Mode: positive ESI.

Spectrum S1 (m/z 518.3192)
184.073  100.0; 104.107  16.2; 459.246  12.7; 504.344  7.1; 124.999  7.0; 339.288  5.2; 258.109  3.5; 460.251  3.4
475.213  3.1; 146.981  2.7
Ion formula C24H50NNaO7P+; adduct and structure open. Likely class: Glycerophospholipids. Confidence 1.00. RT 8.9 min.
Peaks:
m/z 104.107 C5H14NO+
m/z 459.246 C21H41NaO7P+ (loss of C3H9N)

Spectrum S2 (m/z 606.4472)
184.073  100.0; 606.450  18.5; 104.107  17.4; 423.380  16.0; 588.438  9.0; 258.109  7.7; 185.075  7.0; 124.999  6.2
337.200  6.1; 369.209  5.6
Level 3: LPC 24:1 | C32H64NO7P | [M+H]+. The chain is known only by its carbons and double bonds. RT 11.1 min.
Peaks:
m/z 104.107 C5H14NO+
m/z 124.999 C2H6O4P+
m/z 258.109 C8H21NO6P+
m/z 423.380 C27H51O3+
m/z 588.438 C32H63NO6P+ (loss of H2O)
m/z 606.450 C32H65NO7P+ (precursor)

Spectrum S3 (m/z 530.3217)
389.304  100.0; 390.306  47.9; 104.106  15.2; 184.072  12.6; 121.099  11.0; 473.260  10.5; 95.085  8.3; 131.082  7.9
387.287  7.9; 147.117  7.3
Ion formula C27H49NO7P+; adduct and structure open. Likely class: Glycerophospholipids. Confidence 1.00. RT 9.0 min.
Peaks:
m/z 95.085 C7H11+
m/z 104.106 C5H14NO+
m/z 147.117 C11H15+
m/z 387.287 C25H39O3+
m/z 389.304 C25H41O3+

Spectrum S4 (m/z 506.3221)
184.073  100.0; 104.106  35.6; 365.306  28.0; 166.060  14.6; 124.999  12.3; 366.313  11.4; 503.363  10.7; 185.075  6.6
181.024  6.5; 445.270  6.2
Ion formula C25H49NO7P+; adduct and structure open. Likely class: Glycerophospholipids. Confidence 0.99. RT 9.1 min.
Peaks:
m/z 104.106 C5H14NO+
m/z 124.999 C2H6O4P+
m/z 181.024 C5H10O5P+
m/z 365.306 C23H41O3+
m/z 366.313 C19H45NO3P+
m/z 445.270 C23H42O6P+ (loss of C2H7NO)

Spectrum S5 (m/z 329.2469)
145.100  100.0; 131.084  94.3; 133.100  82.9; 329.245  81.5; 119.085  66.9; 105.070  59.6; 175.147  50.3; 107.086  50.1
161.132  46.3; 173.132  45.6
Tentative: FA 22:6 (C22H32O2, [M+H]+). Compound class: fatty acid. RT 10.8 min.
Peaks:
m/z 105.070 C8H9+
m/z 107.086 C8H11+
m/z 119.085 C9H11+
m/z 131.084 C10H11+
m/z 133.100 C10H13+
m/z 145.100 C11H13+
m/z 161.132 C12H17+
m/z 173.132 C13H17+
m/z 175.147 C13H19+
m/z 329.245 C22H33O2+ (precursor)

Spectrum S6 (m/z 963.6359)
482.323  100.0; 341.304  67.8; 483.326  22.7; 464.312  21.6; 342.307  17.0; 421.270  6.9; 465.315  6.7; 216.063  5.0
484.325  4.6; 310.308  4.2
Ion formula C46H97N2O14P2+; adduct and structure open. Likely class: Glycerophospholipids. Confidence 0.95. RT 9.3 min.
Peaks:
m/z 216.063 C5H15NO6P+
m/z 310.308 C20H40NO+
m/z 341.304 C21H41O3+

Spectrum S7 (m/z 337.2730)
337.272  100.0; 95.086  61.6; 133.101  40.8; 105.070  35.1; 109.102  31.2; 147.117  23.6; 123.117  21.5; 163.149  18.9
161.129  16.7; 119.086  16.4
Ion formula C21H37O3+; adduct and structure open. Confidence 1.00. RT 10.0 min.
Peaks:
m/z 95.086 C7H11+
m/z 105.070 C8H9+
m/z 109.102 C8H13+
m/z 119.086 C9H11+
m/z 123.117 C9H15+
m/z 133.101 C10H13+
m/z 147.117 C11H15+
m/z 337.272 C21H37O3+ (precursor)

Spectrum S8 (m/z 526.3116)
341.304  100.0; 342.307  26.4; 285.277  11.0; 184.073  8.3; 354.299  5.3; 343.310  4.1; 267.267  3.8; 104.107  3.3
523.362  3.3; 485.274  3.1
Ion formula C24H49NO9P+; adduct and structure open. Likely class: Glycerophospholipids. Confidence 1.00. RT 9.1 min.
Peaks:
m/z 285.277 C18H37O2+
m/z 341.304 C21H41O3+
m/z 354.299 C21H40NO3+

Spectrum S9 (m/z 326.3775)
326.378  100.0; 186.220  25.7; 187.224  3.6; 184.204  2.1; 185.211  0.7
Didecyl-dimethylammonium, CCCCCCCCCC[N+](C)(C)CCCCCCCCCC or a close isomer (C22H48N, [M]+). Likely class: Organonitrogen compounds. Confidence 0.96. RT 10.2 min.
Candidates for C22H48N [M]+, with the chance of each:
Didecyl-dimethylammonium, CCCCCCCCCC[N+](C)(C)CCCCCCCCCC 0.96
not listed 0.04
Peaks:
m/z 184.204 C12H26N+
m/z 186.220 C12H28N+
m/z 326.378 C22H48N+ (precursor)

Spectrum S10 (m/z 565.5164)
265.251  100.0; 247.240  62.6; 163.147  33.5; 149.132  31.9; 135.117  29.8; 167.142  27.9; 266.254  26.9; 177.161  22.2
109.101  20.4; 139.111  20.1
Ion formula C36H69O4+; adduct and structure open. Likely class: Fatty Acyls. Confidence 1.00. RT 11.5 min.
Peaks:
m/z 109.101 C8H13+
m/z 135.117 C10H15+
m/z 139.111 C9H15O+
m/z 149.132 C11H17+
m/z 163.147 C12H19+
m/z 167.142 C11H19O+
m/z 247.240 C18H31+
m/z 265.251 C18H33O+

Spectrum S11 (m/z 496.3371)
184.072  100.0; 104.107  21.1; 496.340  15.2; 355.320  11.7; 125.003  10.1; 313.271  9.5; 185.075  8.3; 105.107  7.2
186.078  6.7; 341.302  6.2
Ion formula C24H51NO7P+; adduct and structure open. Likely class: Glycerophospholipids. Confidence 1.00. RT 9.6 min.
Peaks:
m/z 104.107 C5H14NO+
m/z 313.271 C19H37O3+
m/z 341.302 C21H41O3+
m/z 355.320 C22H43O3+
m/z 496.340 C24H51NO7P+ (precursor)

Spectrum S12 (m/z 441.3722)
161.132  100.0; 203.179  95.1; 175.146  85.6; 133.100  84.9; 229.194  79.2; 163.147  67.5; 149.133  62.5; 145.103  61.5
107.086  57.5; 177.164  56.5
Soyaspongenol C, C30H48O2, [M+H]+, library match (level 2). SMILES CC1(C)C=CC2(C)CCC3(C)C(=CCC4C5(C)CCC(O)C(C)(CO)C5CCC43C)C2C1. Belongs to Lipids and lipid-like molecules / Prenol lipids. RT 9.4 min.
Peaks:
m/z 107.086 C8H11+
m/z 133.100 C10H13+
m/z 149.133 C11H17+
m/z 161.132 C12H17+
m/z 163.147 C12H19+
m/z 175.146 C13H19+
m/z 177.164 C13H21+
m/z 203.179 C15H23+
m/z 229.194 C17H25+

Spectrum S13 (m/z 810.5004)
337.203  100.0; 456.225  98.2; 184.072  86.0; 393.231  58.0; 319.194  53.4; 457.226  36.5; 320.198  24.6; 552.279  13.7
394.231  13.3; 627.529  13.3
Level 4: C47H73NO8P+. RT 10.3 min.
Peaks:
m/z 319.194 C22H25NO+•
m/z 337.203 C22H27NO2+•
m/z 552.279 C29H45O8P+•

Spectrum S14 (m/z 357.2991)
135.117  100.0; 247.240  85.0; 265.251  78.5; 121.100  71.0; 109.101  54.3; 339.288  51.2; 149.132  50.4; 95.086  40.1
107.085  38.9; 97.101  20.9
[M+H]+ of C21H40O4. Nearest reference: MG 18:1; the fit is partial. Compound class: monoacylglycerol. RT 10.7 min.
Peaks:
m/z 95.086 C7H11+
m/z 97.101 C7H13+
m/z 107.085 C8H11+
m/z 109.101 C8H13+
m/z 121.100 C9H13+
m/z 135.117 C10H15+
m/z 149.132 C11H17+
m/z 247.240 C18H31+
m/z 265.251 C18H33O+ (loss of C3H8O3)
m/z 339.288 C21H39O3+ (loss of H2O)

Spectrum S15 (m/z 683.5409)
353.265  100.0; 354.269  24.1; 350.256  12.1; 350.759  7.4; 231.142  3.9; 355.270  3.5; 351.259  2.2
Ion formula C38H76NaO8+; adduct and structure open. Confidence 0.99. RT 10.5 min.

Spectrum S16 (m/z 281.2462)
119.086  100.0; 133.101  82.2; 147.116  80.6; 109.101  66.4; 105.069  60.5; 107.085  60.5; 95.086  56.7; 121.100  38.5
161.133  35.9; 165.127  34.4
Ion formula C18H33O2+; adduct and structure open. Another ion of the same compound would help confirm this. Confidence 0.98. RT 10.9 min.
Peaks:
m/z 95.086 C7H11+
m/z 105.069 C8H9+
m/z 107.085 C8H11+
m/z 109.101 C8H13+
m/z 119.086 C9H11+
m/z 121.100 C9H13+
m/z 133.101 C10H13+
m/z 147.116 C11H15+
m/z 165.127 C11H17O+

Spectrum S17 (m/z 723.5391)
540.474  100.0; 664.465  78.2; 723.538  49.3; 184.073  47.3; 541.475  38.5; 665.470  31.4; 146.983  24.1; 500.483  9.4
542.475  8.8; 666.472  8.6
Likely formula C39H77N2O6P ([M+Na]+, ion C39H77N2NaO6P+). Likely class: Sphingolipids. Confidence 0.95. RT 12.0 min.
Peaks:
m/z 146.983 C4H4O4P+
m/z 500.483 C34H62NO+
m/z 664.465 C36H68NNaO6P+ (loss of C3H9N)
m/z 723.538 C39H77N2NaO6P+ (precursor)

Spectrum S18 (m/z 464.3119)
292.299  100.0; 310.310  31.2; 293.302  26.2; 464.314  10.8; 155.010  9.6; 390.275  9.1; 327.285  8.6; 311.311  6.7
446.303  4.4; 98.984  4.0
Likely formula C23H46NO6P ([M+H]+, ion C23H47NO6P+). Likely class: Glycerophospholipids. Confidence 0.97. RT 9.0 min.
Candidates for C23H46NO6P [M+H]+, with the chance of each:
CCCCCC=CCC=CCCCCCCCCNCCOP(=O)(O)OCC(O)CO (in silico) 0.14
not listed 0.86
Peaks:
m/z 155.010 C3H8O5P+
m/z 292.299 C20H38N+
m/z 310.310 C20H40NO+
m/z 390.275 C20H41NO4P+ (loss of C3H6O2)
m/z 446.303 C23H45NO5P+ (loss of H2O)
m/z 464.314 C23H47NO6P+ (precursor)

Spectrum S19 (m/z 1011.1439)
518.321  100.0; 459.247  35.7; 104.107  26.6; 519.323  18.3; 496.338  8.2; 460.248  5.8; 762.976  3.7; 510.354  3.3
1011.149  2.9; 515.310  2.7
Unknown. RT 8.7 min.

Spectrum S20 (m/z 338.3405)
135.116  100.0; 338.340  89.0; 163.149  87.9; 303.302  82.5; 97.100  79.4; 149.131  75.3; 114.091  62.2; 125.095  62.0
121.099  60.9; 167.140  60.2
[M+H]+ of FA 22:1 amide, C22H43NO. Confidence 0.94. RT 12.3 min.
Peaks:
m/z 97.100 C7H13+
m/z 114.091 C6H12NO+
m/z 125.095 C8H13O+
m/z 135.116 C10H15+
m/z 149.131 C11H17+
m/z 163.149 C12H19+
m/z 303.302 C22H39+ (loss of H2O + NH3)
m/z 338.340 C22H44NO+ (precursor)

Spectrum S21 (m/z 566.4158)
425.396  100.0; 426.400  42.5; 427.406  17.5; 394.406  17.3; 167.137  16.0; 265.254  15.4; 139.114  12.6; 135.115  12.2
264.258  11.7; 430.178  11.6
Lipid: LPE 24:0 (C29H60NO7P, [M+H]+). RT 11.7 min.
Peaks:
m/z 135.115 C10H15+
m/z 425.396 C27H53O3+

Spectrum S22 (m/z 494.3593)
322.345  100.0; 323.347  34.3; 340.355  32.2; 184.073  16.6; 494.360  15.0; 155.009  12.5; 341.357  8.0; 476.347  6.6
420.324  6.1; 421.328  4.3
[M+H]+ of LPE O-20:1, C25H52NO6P. Confidence 0.94. RT 10.4 min.
Peaks:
m/z 155.009 C3H8O5P+
m/z 322.345 C22H44N+
m/z 340.355 C22H46NO+
m/z 420.324 C22H47NO4P+ (loss of C3H6O2)
m/z 476.347 C25H51NO5P+ (loss of H2O)
m/z 494.360 C25H53NO6P+ (precursor)

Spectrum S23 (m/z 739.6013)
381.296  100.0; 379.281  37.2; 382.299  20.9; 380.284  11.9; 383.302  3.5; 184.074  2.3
Ion formula C42H84NaO8+; adduct and structure open. Likely class: Glycerolipids. Confidence 0.95. RT 11.4 min.

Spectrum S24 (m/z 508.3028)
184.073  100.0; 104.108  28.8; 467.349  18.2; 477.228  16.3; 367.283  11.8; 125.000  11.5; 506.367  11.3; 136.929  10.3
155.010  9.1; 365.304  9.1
Ion formula C24H47NO8P+; adduct and structure open. Likely class: Glycerophospholipids. Confidence 0.93. RT 9.2 min.
Peaks:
m/z 104.108 C5H14NO+
m/z 125.000 C2H6O4P+
m/z 155.010 C3H8O5P+
m/z 365.304 C23H41O3+
m/z 367.283 C22H39O4+

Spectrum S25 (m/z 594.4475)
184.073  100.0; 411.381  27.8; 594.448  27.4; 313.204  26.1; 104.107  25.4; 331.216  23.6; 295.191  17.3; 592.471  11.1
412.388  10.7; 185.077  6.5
LPC 23:0, C31H64NO7P, [M+H]+; lysophosphatidylcholine by its class-specific fragments. RT 11.3 min.
Peaks:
m/z 104.107 C5H14NO+
m/z 411.381 C26H51O3+
m/z 594.448 C31H65NO7P+ (precursor)

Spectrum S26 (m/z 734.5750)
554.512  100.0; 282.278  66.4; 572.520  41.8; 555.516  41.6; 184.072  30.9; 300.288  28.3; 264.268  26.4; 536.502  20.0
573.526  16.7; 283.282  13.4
C40H79NO10, [M+H]+: HexCer 34:0;O4 or an isomer (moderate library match). (hexosylceramide). RT 12.3 min.
Peaks:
m/z 264.268 C18H34N+
m/z 282.278 C18H36NO+
m/z 300.288 C18H38NO2+
m/z 536.502 C34H66NO3+
m/z 554.512 C34H68NO4+
m/z 572.520 C34H70NO5+

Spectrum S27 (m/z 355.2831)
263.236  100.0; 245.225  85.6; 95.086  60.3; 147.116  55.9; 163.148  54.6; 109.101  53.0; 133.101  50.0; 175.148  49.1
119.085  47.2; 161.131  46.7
C21H38O4, [M+H]+: MG 18:2 or an isomer (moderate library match). The chain is known only by its carbons and double bonds. Class: monoacylglycerol. RT 10.1 min.
Peaks:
m/z 95.086 C7H11+
m/z 109.101 C8H13+
m/z 119.085 C9H11+
m/z 133.101 C10H13+
m/z 147.116 C11H15+
m/z 161.131 C12H17+
m/z 163.148 C12H19+
m/z 175.148 C13H19+
m/z 245.225 C18H29+
m/z 263.236 C18H31O+ (loss of C3H8O3)

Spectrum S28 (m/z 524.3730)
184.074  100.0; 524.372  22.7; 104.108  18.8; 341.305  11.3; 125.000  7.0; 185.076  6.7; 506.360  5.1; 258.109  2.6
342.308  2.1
Ion formula C26H55NO7P+; adduct and structure open. Likely class: Glycerophospholipids. Confidence 1.00. RT 9.4 min.
Peaks:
m/z 104.108 C5H14NO+
m/z 125.000 C2H6O4P+
m/z 341.305 C21H41O3+
m/z 506.360 C26H53NO6P+ (loss of H2O)
m/z 524.372 C26H55NO7P+ (precursor)

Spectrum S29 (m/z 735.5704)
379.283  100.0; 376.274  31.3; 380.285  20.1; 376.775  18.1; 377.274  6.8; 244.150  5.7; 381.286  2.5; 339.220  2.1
Ion formula C42H80NaO8+; adduct and structure open. Likely class: Glycerolipids. Confidence 0.95. RT 10.7 min.

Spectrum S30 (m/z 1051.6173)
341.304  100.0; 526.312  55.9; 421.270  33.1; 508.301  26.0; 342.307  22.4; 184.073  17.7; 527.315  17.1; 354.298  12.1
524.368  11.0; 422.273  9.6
Ion formula C48H97N2O18P2+; adduct and structure open. Likely class: Glycerophospholipids. Confidence 0.95. RT 9.3 min.
Peaks:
m/z 354.298 C21H40NO3+

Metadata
MS platform: maXis
Preparation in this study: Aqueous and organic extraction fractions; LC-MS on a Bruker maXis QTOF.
Run type: pooled QC
Title: Mouse dataset
MassIVE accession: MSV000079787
